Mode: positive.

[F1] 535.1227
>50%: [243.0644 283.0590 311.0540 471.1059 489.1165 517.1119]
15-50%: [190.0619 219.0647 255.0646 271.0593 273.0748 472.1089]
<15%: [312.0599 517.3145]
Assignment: Likely formula C28H22O11 ([M+H]+, ion C28H23O11+). (p = 0.95). RT 312 s.
Structure candidates for C28H22O11 [M+H]+, most likely first: ustilaginoidin I, Cc1cc(=O)c2c(O)c3c(cc2o1)C(c1c(O)cc(O)c2c(O)c4c(cc12)OC(CO)CC4=O)C(O)=CC3O, p=0.19; not listed, p=0.81
Assigned peaks: m/z 190.0619 C11H10O3+•; m/z 219.0647 C12H11O4+; m/z 243.0644 C14H11O4+; m/z 255.0646 C15H11O4+; m/z 271.0593 C15H11O5+; m/z 273.0748 C15H13O5+; m/z 283.0590 C16H11O5+; m/z 311.0540 C17H11O6+; m/z 471.1059 C27H19O8+; m/z 489.1165 C27H21O9+; m/z 517.1119 C28H21O10+

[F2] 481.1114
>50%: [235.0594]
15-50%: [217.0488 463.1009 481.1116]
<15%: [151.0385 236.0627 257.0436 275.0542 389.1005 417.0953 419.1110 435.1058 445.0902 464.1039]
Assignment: Tentative composition C25H21O10+. (p = 0.83). RT 285 s.
Assigned peaks: m/z 151.0385 C8H7O3+; m/z 217.0488 C12H9O4+; m/z 235.0594 C12H11O5+; m/z 257.0436 C14H9O5+; m/z 389.1005 C23H17O6+; m/z 417.0953 C24H17O7+; m/z 419.1110 C24H19O7+; m/z 435.1058 C24H19O8+; m/z 445.0902 C25H17O8+; m/z 463.1009 C25H19O9+; m/z 481.1116 precursor

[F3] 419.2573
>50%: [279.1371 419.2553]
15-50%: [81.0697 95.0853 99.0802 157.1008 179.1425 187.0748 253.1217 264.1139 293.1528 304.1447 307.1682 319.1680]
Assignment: Tentative composition C28H35O3+. (p = 0.56). RT 370 s.
Assigned peaks: m/z 81.0697 C6H9+; m/z 95.0853 C7H11+; m/z 99.0802 C6H11O+; m/z 157.1008 C12H13+; m/z 179.1425 C12H19O+; m/z 187.0748 C12H11O2+; m/z 253.1217 C17H17O2+; m/z 264.1139 C18H16O2+•; m/z 279.1371 C19H19O2+; m/z 293.1528 C20H21O2+; m/z 304.1447 C21H20O2+•; m/z 307.1682 C21H23O2+; m/z 319.1680 C22H23O2+; m/z 419.2553 precursor

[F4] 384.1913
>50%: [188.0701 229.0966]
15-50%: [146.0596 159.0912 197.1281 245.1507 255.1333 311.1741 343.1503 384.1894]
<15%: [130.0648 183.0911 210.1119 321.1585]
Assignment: Likely formula C21H25N3O4 ([M+H]+, ion C21H26N3O4+). (p = 0.93). RT 267 s.
Assigned peaks: m/z 130.0648 C9H8N+; m/z 146.0596 C9H8NO+; m/z 159.0912 C10H11N2+; m/z 183.0911 C12H11N2+; m/z 188.0701 C11H10NO2+; m/z 197.1281 C10H17N2O2+; m/z 210.1119 C11H16NO3+; m/z 229.0966 C13H13N2O2+; m/z 245.1507 C14H19N3O+•; m/z 255.1333 C12H19N2O4+; m/z 311.1741 C19H23N2O2+; m/z 321.1585 C20H21N2O2+; m/z 384.1894 precursor

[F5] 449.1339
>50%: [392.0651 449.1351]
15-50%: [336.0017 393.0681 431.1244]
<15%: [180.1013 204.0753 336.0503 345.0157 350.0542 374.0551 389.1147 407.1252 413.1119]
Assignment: No confident match or formula. RT 247 s.

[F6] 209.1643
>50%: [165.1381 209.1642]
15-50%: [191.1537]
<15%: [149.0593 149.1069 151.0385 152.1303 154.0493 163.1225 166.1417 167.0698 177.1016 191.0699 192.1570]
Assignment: Likely formula C12H20N2O ([M+H]+, ion C12H21N2O+). (p = 0.92). RT 212 s.
Assigned peaks: m/z 149.1069 C9H13N2+; m/z 165.1381 C10H17N2+; m/z 191.1537 C12H19N2+; m/z 209.1642 precursor

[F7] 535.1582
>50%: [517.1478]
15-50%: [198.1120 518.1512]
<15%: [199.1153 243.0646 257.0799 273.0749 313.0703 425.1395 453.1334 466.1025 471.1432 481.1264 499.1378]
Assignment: Level 4: C20H21F2N10O6+. RT 255 s.
Assigned peaks: m/z 198.1120 C10H16NO3+; m/z 453.1334 C19H15F2N10O2+; m/z 471.1432 C19H17F2N10O3+; m/z 481.1264 C20H15F2N10O3+; m/z 499.1378 C20H17F2N10O4+; m/z 517.1478 C20H19F2N10O5+

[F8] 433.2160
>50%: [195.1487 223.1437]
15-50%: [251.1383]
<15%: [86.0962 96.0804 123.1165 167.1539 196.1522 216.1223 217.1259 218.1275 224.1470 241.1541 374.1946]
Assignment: Unassigned. RT 208 s.

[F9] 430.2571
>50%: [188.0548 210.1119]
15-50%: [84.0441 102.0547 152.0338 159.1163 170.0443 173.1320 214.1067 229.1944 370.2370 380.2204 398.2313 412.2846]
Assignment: Likely formula C25H35NO5 ([M+H]+, ion C25H36NO5+). (p = 0.91). RT 338 s.
Assigned peaks: m/z 84.0441 C4H6NO+; m/z 102.0547 C4H8NO2+; m/z 152.0338 C7H6NO3+; m/z 159.1163 C12H15+; m/z 170.0443 C7H8NO4+; m/z 173.1320 C13H17+; m/z 188.0548 C7H10NO5+; m/z 210.1119 C11H16NO3+; m/z 214.1067 C10H16NO4+; m/z 229.1944 C17H25+; m/z 370.2370 C23H32NO3+; m/z 380.2204 C24H30NO3+; m/z 398.2313 C24H32NO4+

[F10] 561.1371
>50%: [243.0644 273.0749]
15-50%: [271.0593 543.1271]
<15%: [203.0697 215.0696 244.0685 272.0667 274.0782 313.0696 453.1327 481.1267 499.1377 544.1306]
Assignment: The ion is C30H25O11+. (p = 0.99). RT 232 s.
Assigned peaks: m/z 203.0697 C12H11O3+; m/z 243.0644 C14H11O4+; m/z 271.0593 C15H11O5+; m/z 272.0667 C15H12O5+•; m/z 273.0749 C15H13O5+; m/z 313.0696 C17H13O6+; m/z 453.1327 C28H21O6+; m/z 481.1267 C29H21O7+; m/z 499.1377 C29H23O8+; m/z 543.1271 C30H23O10+

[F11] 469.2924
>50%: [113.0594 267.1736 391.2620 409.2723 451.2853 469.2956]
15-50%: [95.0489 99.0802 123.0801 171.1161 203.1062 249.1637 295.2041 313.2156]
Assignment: The ion is C29H41O5+. (p = 0.98). RT 334 s.
Assigned peaks: m/z 95.0489 C6H7O+; m/z 99.0802 C6H11O+; m/z 113.0594 C6H9O2+; m/z 123.0801 C8H11O+; m/z 171.1161 C13H15+; m/z 203.1062 C13H15O2+; m/z 249.1637 C19H21+; m/z 267.1736 C19H23O+; m/z 295.2041 C21H27O+; m/z 313.2156 C21H29O2+; m/z 391.2620 C27H35O2+; m/z 409.2723 C27H37O3+; m/z 469.2956 precursor

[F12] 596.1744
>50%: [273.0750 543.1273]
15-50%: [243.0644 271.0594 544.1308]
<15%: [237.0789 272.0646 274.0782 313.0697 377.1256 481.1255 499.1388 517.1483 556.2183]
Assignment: Likely formula C30H26O12 ([M+NH4]+, ion C30H30NO12+). (p = 0.99). RT 232 s.
Assigned peaks: m/z 243.0644 C14H11O4+; m/z 271.0594 C15H11O5+; m/z 273.0750 C15H13O5+; m/z 313.0697 C17H13O6+; m/z 481.1255 C29H21O7+; m/z 499.1388 C29H23O8+; m/z 517.1483 C29H25O9+; m/z 543.1273 C30H23O10+

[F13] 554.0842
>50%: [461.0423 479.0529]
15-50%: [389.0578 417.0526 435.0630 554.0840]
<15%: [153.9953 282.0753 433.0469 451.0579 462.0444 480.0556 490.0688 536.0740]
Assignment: Ion C24H15F3N7O4S+; neutral C24H14F3N7O4S, RDBE 20; structure open. RT 274 s.
Assigned peaks: m/z 153.9953 C6H4NO2S+; m/z 451.0579 C21H10F3N6OS+; m/z 479.0529 C22H10F3N6O2S+; m/z 490.0688 C23H11F3N7OS+; m/z 536.0740 C24H13F3N7O3S+; m/z 554.0840 precursor

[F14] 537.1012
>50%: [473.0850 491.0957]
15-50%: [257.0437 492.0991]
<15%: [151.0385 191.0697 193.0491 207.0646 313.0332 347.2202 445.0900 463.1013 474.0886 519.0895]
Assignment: Likely formula C27H20O12 ([M+H]+, ion C27H21O12+). (p = 0.95). RT 295 s.
Assigned peaks: m/z 151.0385 C8H7O3+; m/z 191.0697 C11H11O3+; m/z 193.0491 C10H9O4+; m/z 207.0646 C11H11O4+; m/z 257.0437 C14H9O5+; m/z 313.0332 C16H9O7+; m/z 445.0900 C25H17O8+; m/z 463.1013 C25H19O9+; m/z 473.0850 C26H17O9+; m/z 491.0957 C26H19O10+; m/z 519.0895 C27H19O11+

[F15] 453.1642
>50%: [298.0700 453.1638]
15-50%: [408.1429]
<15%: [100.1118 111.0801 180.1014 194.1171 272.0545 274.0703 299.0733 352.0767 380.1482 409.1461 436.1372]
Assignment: The ion is C24H25N2O7+. (p = 0.93). RT 337 s.
Assigned peaks: m/z 100.1118 C6H14N+; m/z 111.0801 C7H11O+; m/z 180.1014 C10H14NO2+; m/z 194.1171 C11H16NO2+; m/z 272.0545 C14H10NO5+; m/z 274.0703 C14H12NO5+; m/z 298.0700 C16H12NO5+; m/z 380.1482 C22H22NO5+; m/z 408.1429 C23H22NO6+; m/z 436.1372 C24H22NO7+; m/z 453.1638 precursor

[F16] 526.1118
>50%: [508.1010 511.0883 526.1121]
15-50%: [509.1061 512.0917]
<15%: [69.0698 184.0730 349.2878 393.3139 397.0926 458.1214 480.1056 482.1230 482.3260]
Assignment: The ion is C29H20NO9+. (p = 0.95). RT 394 s.
Assigned peaks: m/z 397.0926 C24H15NO5+•; m/z 508.1010 C29H18NO8+; m/z 511.0883 C28H17NO9+•; m/z 526.1121 precursor

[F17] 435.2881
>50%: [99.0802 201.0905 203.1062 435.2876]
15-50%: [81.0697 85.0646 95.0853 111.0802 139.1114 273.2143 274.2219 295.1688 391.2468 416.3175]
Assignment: The ion is C29H39O3+. This ion alone may not settle the call. (p = 0.96). RT 399 s.
Assigned peaks: m/z 81.0697 C6H9+; m/z 85.0646 C5H9O+; m/z 95.0853 C7H11+; m/z 99.0802 C6H11O+; m/z 111.0802 C7H11O+; m/z 139.1114 C9H15O+; m/z 201.0905 C13H13O2+; m/z 203.1062 C13H15O2+; m/z 295.1688 C20H23O2+; m/z 435.2876 precursor

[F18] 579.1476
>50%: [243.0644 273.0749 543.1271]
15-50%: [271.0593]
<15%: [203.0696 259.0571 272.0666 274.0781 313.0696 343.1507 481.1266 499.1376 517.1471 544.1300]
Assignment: Likely formula C30H26O12 ([M+H]+, ion C30H27O12+). (p = 0.99). RT 233 s.
Structure candidates for C30H26O12 [M+H]+, most likely first: COc1cc(O)c(C(=O)O)c(-c2c(C)cc(O)c(O)c2-c2c(O)c(O)cc(C)c2-c2cc(OC)cc(O)c2C(=O)O)c1, p=0.13; not listed, p=0.87
Assigned peaks: m/z 203.0696 C12H11O3+; m/z 243.0644 C14H11O4+; m/z 271.0593 C15H11O5+; m/z 272.0666 C15H12O5+•; m/z 273.0749 C15H13O5+; m/z 313.0696 C17H13O6+; m/z 481.1266 C29H21O7+; m/z 499.1376 C29H23O8+; m/z 517.1471 C29H25O9+; m/z 543.1271 C30H23O10+

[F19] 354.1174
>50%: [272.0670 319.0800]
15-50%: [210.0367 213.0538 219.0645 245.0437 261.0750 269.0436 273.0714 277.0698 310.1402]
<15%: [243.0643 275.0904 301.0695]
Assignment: Likely formula C16H16O8 ([M+NH4]+, ion C16H20NO8+). (p = 0.99). RT 252 s.
Assigned peaks: m/z 213.0538 C13H9O3+; m/z 219.0645 C12H11O4+; m/z 243.0643 C14H11O4+; m/z 245.0437 C13H9O5+; m/z 261.0750 C14H13O5+; m/z 269.0436 C15H9O5+; m/z 272.0670 C15H12O5+•; m/z 275.0904 C15H15O5+; m/z 277.0698 C14H13O6+; m/z 301.0695 C16H13O6+; m/z 319.0800 C16H15O7+

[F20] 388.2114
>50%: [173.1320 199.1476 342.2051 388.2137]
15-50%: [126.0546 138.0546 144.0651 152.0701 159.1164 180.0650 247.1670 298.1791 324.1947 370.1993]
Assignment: Unknown. RT 322 s.

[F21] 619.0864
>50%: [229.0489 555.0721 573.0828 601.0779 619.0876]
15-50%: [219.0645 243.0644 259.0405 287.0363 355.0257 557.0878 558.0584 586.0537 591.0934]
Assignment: Formula C20H24F2N2O16S ([M+H]+), rings plus double bonds: 9. No structure assigned. RT 307 s.
Assigned peaks: m/z 555.0721 C19H21F2N2O13S+; m/z 557.0878 C19H23F2N2O13S+; m/z 558.0584 C18H20F2N2O14S+•; m/z 573.0828 C19H23F2N2O14S+; m/z 586.0537 C19H20F2N2O15S+•; m/z 591.0934 C19H25F2N2O15S+; m/z 601.0779 C20H23F2N2O15S+; m/z 619.0876 precursor

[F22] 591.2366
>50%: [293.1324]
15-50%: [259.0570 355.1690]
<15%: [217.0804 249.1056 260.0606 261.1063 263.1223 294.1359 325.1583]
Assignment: No confident match or formula. RT 202 s.

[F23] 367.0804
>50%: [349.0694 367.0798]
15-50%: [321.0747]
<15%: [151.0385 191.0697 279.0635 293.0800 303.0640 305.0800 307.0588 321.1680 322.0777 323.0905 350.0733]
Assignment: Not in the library, but it fragments like Tetracenomycin B3 (COc1cc(O)c2c(c1)C(=O)c1cc3cc(O)c(C(=O)O)c(C)c3c(O)c1C2=O) offset by -27.9949 = -CO. So [M+H]+ of C20H14O7. Treat the relationship as a lead only. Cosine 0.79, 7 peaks. RT 246 s.
Assigned peaks: m/z 151.0385 C8H7O3+; m/z 293.0800 C18H13O4+; m/z 303.0640 C19H11O4+; m/z 305.0800 C19H13O4+; m/z 321.0747 C19H13O5+; m/z 349.0694 C20H13O6+; m/z 367.0798 precursor

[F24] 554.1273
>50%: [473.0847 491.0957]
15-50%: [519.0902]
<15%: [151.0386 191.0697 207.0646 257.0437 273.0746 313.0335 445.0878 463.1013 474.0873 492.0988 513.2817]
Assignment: Likely formula C27H20O12 ([M+NH4]+, ion C27H24NO12+). (p = 0.97). RT 296 s.
Assigned peaks: m/z 151.0386 C8H7O3+; m/z 207.0646 C11H11O4+; m/z 257.0437 C14H9O5+; m/z 273.0746 C15H13O5+; m/z 313.0335 C16H9O7+; m/z 463.1013 C25H19O9+; m/z 473.0847 C26H17O9+; m/z 491.0957 C26H19O10+; m/z 519.0902 C27H19O11+

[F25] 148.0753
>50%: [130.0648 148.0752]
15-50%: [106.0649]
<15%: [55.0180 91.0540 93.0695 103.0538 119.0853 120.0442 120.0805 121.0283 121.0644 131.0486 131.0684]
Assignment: The ion is C9H10NO+. May be an in-source fragment. (p = 1.00). RT 167 s.
Assigned peaks: m/z 55.0180 C3H3O+; m/z 91.0540 C7H7+; m/z 93.0695 C7H9+; m/z 103.0538 C8H7+; m/z 106.0649 C7H8N+; m/z 120.0442 C7H6NO+; m/z 120.0805 C8H10N+; m/z 121.0644 C8H9O+; m/z 130.0648 C9H8N+; m/z 131.0486 C9H7O+; m/z 148.0752 precursor

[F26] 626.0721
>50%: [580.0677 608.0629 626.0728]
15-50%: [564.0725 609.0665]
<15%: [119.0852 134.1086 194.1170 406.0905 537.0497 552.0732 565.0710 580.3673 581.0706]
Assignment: Best formula C20H23ClF3NO16 as [M+H]+; not identified further. RT 331 s.
Assigned peaks: m/z 194.1170 C11H16NO2+; m/z 564.0725 C19H22ClF3NO13+; m/z 580.0677 C19H22ClF3NO14+; m/z 608.0629 C20H22ClF3NO15+; m/z 626.0728 precursor

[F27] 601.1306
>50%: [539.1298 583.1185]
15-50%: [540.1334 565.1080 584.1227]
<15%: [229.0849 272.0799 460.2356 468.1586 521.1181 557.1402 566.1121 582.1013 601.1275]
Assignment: Likely formula C30H26O12 ([M+Na]+, ion C30H26NaO12+). (p = 0.95). RT 232 s.
Structure candidates for C30H26O12 [M+Na]+, most likely first: COc1cc(O)c(C(=O)O)c(-c2c(C)cc(O)c(O)c2-c2c(O)c(O)cc(C)c2-c2cc(OC)cc(O)c2C(=O)O)c1, p=0.35; not listed, p=0.65
Assigned peaks: m/z 229.0849 C14H13O3+; m/z 521.1181 C29H22NaO8+; m/z 539.1298 C29H24NaO9+; m/z 557.1402 C29H26NaO10+; m/z 583.1185 C30H24NaO11+; m/z 601.1275 precursor

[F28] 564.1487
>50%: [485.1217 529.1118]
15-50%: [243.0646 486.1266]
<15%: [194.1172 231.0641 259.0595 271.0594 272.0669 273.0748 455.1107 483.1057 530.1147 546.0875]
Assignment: Likely formula C29H22O11 ([M+NH4]+, ion C29H26NO11+). (p = 0.96). RT 353 s.
Assigned peaks: m/z 194.1172 C11H16NO2+; m/z 231.0641 C13H11O4+; m/z 243.0646 C14H11O4+; m/z 259.0595 C14H11O5+; m/z 271.0594 C15H11O5+; m/z 272.0669 C15H12O5+•; m/z 273.0748 C15H13O5+; m/z 455.1107 C27H19O7+; m/z 483.1057 C28H19O8+; m/z 485.1217 C28H21O8+; m/z 529.1118 C29H21O10+

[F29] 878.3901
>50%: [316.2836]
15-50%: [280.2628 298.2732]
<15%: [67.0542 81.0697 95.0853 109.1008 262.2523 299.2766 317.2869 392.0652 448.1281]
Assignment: Not annotated. RT 342 s.

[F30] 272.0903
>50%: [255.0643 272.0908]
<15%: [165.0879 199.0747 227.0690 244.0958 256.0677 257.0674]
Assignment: The ion is C15H14NO4+. (p = 1.00). RT 195 s.
Assigned peaks: m/z 199.0747 C13H11O2+; m/z 227.0690 C14H11O3+; m/z 255.0643 C15H11O4+; m/z 272.0908 precursor

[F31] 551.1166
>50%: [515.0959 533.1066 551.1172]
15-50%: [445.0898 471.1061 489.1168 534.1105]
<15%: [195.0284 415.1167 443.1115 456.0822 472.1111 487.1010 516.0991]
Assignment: Likely formula C28H22O12 ([M+H]+, ion C28H23O12+). (p = 0.91). RT 280 s.
Assigned peaks: m/z 195.0284 C9H7O5+; m/z 415.1167 C25H19O6+; m/z 443.1115 C26H19O7+; m/z 445.0898 C25H17O8+; m/z 456.0822 C26H16O8+•; m/z 471.1061 C27H19O8+; m/z 487.1010 C27H19O9+; m/z 489.1168 C27H21O9+; m/z 515.0959 C28H19O10+; m/z 533.1066 C28H21O11+; m/z 551.1172 precursor

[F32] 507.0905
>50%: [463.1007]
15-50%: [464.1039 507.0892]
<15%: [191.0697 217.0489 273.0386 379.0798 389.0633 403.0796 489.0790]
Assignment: Tentative composition C26H19O11+. (p = 0.68). RT 253 s.
Assigned peaks: m/z 191.0697 C11H11O3+; m/z 379.0798 C21H15O7+; m/z 463.1007 C25H19O9+; m/z 489.0790 C26H17O10+; m/z 507.0892 precursor

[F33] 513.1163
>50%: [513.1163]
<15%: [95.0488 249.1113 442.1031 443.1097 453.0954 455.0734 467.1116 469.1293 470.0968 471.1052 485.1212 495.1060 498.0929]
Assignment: The ion is C29H21O9+. (p = 0.93). RT 391 s.
Assigned peaks: m/z 95.0488 C6H7O+; m/z 442.1031 C26H18O7+•; m/z 453.0954 C27H17O7+; m/z 455.0734 C26H15O8+; m/z 467.1116 C28H19O7+; m/z 470.0968 C27H18O8+•; m/z 471.1052 C27H19O8+; m/z 485.1212 C28H21O8+; m/z 495.1060 C29H19O8+; m/z 498.0929 C28H18O9+•; m/z 513.1163 precursor

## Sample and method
Species: Alternaria
Mass spectrometer: Q Exactive
Sample: extract: ethyl acetate; material: fungal culture extract; method: C18 reverse phase, positive ESI, Q Exactive; time: 3 weeks
Data set: Chemical and Genetic Fungal Diversity
